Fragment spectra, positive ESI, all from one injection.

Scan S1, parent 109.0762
- picco 55.0546: 2 "C4H7+"
- picco 67.0544: 22 "C5H7+"
- picco 72.9372: 3
- picco 79.0544: 3
- picco 81.0336: 1
- picco 81.0700: 12
- picco 82.0653: 4 "C5H8N+"
- picco 91.0544: 1
- picco 94.0415: 3
- picco 109.0762: 100 "C6H9N2+ precursor"
Interpretation: Composition C6H9N2+; not identified further. tR 135 s.

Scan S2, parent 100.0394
- picco 55.0181: 9 "C3H3O+"
- picco 58.0290: 13 "C2H4NO+"
- picco 69.0336: 8
- picco 72.0445: 100 "C3H6NO+"
- picco 80.0577: 2
- picco 82.0289: 5 "C4H4NO+"
- picco 82.0653: 3
- picco 82.0733: 2
- picco 83.0856: 2
- picco 100.0396: 55 "C4H6NO2+ precursor"
Interpretation: C4H6NO2+; most likely C4H5NO2 as [M+H]+. No structure assigned. tR 137 s.
Ranked candidates for C4H5NO2 [M+H]+: Succinimide, O=C1CCC(=O)N1 18%; 4,5-dihydrooxazin-6-one, O=C1CCC=NO1 3%; not listed 79%

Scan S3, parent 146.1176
- picco 86.0602: 4
- picco 86.0966: 100 "C5H12N+"
- picco 87.0442: 6 "C4H7O2+"
- picco 104.0708: 2
- picco 146.1177: 47 "C7H16NO2+ precursor"
Interpretation: Composition C7H16NO2+; not identified further. tR 132 s.

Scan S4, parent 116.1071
- picco 56.0498: 2
- picco 58.0654: 100 "C3H8N+"
- picco 70.0652: 10 "C4H8N+"
- picco 72.0445: 4
- picco 84.0446: 4
- picco 88.0758: 18 "C4H10NO+"
- picco 98.0966: 4
- picco 99.0805: 8 "C6H11O+"
- picco 116.1072: 17 "C6H14NO+ precursor"
Interpretation: Composition C6H14NO+; not identified further. tR 135 s.

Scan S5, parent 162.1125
- picco 70.0653: 16 "C4H8N+"
- picco 84.9598: 16
- picco 88.0759: 100 "C4H10NO+"
- picco 102.9703: 2
- picco 116.0021: 2
- picco 126.0916: 13 "C7H12NO+"
- picco 143.9972: 2
- picco 144.1022: 8 "C7H14NO2+"
- picco 162.1127: 58 "C7H16NO3+ precursor"
Interpretation: Composition C7H16NO3+; not identified further. Likely class: Carboxylic acids and derivatives. tR 132 s.

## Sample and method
MS platform: Q Exactive HF
Material: river surface water
Method: LC-HRMS Q Exactive HF, positive mode
Extract: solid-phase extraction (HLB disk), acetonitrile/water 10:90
Setting: river, Luxembourg monitoring
Data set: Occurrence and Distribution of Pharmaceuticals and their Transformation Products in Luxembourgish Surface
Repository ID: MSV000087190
